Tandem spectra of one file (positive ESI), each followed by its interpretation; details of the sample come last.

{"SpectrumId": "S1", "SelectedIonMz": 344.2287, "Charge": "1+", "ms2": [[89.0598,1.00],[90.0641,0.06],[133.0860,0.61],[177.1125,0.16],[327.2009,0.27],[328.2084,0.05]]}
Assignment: C14H30O8, seen as [M+NH4]+; assigned to heptaethylene glycol, OCCOCCOCCOCCOCCOCCOCCO. Elutes at 1.8 min.
Assigned peaks: 89.0598 = C4H9O2+ (*CCOCCO) | 133.0860 = C6H13O3+ (*CCOCCOCCO) | 177.1125 = C8H17O4+ (*CCOCCOCCOCCO) | 327.2009 = C14H31O8+ (NH3 lost)
Possible structures for C14H30O8 [M+NH4]+ (probability): heptaethylene glycol, OCCOCCOCCOCCOCCOCCOCCO: 0.96 | none of these: 0.04

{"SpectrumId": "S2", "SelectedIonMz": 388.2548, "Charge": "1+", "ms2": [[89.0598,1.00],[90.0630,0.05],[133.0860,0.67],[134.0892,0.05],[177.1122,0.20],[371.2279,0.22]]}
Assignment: C16H34O9, seen as [M+NH4]+; assigned to Octaethylene glycol, OCCOCCOCCOCCOCCOCCOCCOCCO. Likely class: Organooxygen compounds. Elutes at 1.9 min.
Assigned peaks: 89.0598 = C4H9O2+ (*CCOCCO) | 133.0860 = C6H13O3+ (*CCOCCOCCO) | 177.1122 = C8H17O4+ (*CCOCCOCCOCCO) | 371.2279 = C16H35O9+ (NH3 lost)
Possible structures for C16H34O9 [M+NH4]+ (probability): Octaethylene glycol, OCCOCCOCCOCCOCCOCCOCCOCCO: 0.90 | none of these: 0.10

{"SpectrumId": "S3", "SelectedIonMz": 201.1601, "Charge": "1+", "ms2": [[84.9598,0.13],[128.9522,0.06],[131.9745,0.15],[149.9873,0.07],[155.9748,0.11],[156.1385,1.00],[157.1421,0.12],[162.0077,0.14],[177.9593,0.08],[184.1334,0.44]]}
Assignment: Ion formula C10H21N2O2+; adduct and structure open. Elutes at 1.9 min.
Assigned peaks: 156.1385 = C9H18NO+ (CH3NO lost) | 184.1334 = C10H18NO2+ (NH3 lost)

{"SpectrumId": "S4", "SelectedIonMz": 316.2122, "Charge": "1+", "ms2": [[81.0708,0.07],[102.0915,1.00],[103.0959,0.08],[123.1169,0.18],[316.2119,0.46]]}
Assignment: Ion C16H30NO5+, likely [M+H]+ of C16H29NO5; structure open. Likely class: Fatty Acyls. Elutes at 1.7 min.
Assigned peaks: 81.0708 = C6H9+ | 102.0915 = C5H12NO+ | 123.1169 = C9H15+ | 316.2119 = C16H30NO5+ (precursor)
Possible structures for C16H29NO5 [M+H]+ (probability): COC(=O)CCC(=O)OCCN1C(C)(C)CC(O)CC1(C)C: 0.11 | CC1(C)CC(OC(=O)CCCC(=O)O)CC(C)(C)N1CCO (in silico): 0.03 | COC(=O)CCC(=O)OC1CC(C)(C)N(CCO)C(C)(C)C1 (in silico): 0.03 | none of these: 0.83

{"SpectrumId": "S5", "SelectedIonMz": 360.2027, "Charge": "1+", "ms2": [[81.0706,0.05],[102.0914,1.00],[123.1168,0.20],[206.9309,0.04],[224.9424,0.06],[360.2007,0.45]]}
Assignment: Ion C17H30NO7+, likely [M+H]+ of C17H29NO7; structure open. Elutes at 1.3 min.
Assigned peaks: 81.0706 = C6H9+ | 102.0914 = C5H12NO+ | 123.1168 = C9H15+ | 360.2007 = C17H30NO7+ (precursor)
Possible structures for C17H29NO7 [M+H]+ (probability): CC1(C)CC(OC(=O)CC(CC(=O)O)C(=O)O)CC(C)(C)N1CCO (in silico): 0.13 | none of these: 0.87

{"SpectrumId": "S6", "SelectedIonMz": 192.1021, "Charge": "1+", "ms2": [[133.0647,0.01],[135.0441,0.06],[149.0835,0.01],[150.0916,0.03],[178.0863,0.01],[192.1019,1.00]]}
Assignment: Ion formula C11H14NO2+; adduct and structure open. Elutes at 1.8 min.
Assigned peaks: 133.0647 = C9H9O+ (C2H5NO lost) | 135.0441 = C8H7O2+ (C3H7N lost) | 150.0916 = C9H12NO+ (C2H2O lost) | 178.0863 = C10H12NO2+ (CH2 lost) | 192.1019 = C11H14NO2+ (precursor)

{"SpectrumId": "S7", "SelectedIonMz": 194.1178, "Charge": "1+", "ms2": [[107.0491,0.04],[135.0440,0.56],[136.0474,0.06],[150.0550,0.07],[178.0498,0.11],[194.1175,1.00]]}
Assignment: Ion formula C11H16NO2+; adduct and structure open. Elutes at 1.5 min.
Assigned peaks: 107.0491 = C7H7O+ (C4H9NO lost) | 135.0440 = C8H7O2+ (C3H9N lost) | 150.0550 = C8H8NO2+ (C3H8 lost) | 194.1175 = C11H16NO2+ (precursor)
Possible structures for C11H16NO2 [M]+ (probability): (4-carboxyphenyl)methyl-trimethylazanium, C[N+](C)(C)Cc1ccc(C(=O)O)cc1: 0.15 | C[N+](C)(C)CC(=O)c1ccc(O)cc1 (in silico): 0.07 | none of these: 0.78

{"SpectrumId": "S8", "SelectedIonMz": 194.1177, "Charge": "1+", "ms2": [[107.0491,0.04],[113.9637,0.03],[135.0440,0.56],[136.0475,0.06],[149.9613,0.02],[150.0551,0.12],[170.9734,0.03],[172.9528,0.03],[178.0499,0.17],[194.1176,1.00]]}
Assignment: Ion formula C11H16NO2+; adduct and structure open. Elutes at 0.8 min.
Assigned peaks: 107.0491 = C7H7O+ (C4H9NO lost) | 135.0440 = C8H7O2+ (C3H9N lost) | 150.0551 = C8H8NO2+ (C3H8 lost) | 194.1176 = C11H16NO2+ (precursor)

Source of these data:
Sample origin: Zea mays with Bacillus subtilis
MS platform: Q-Exactive
Preparation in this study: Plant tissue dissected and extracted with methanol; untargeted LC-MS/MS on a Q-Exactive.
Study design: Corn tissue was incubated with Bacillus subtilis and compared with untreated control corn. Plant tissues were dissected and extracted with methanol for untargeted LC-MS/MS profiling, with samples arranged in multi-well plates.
Material: corn plant tissue
Treatment: Bacillus subtilis inoculation
Extract: methanol
Data set: Corn-Bacillus Interaction V
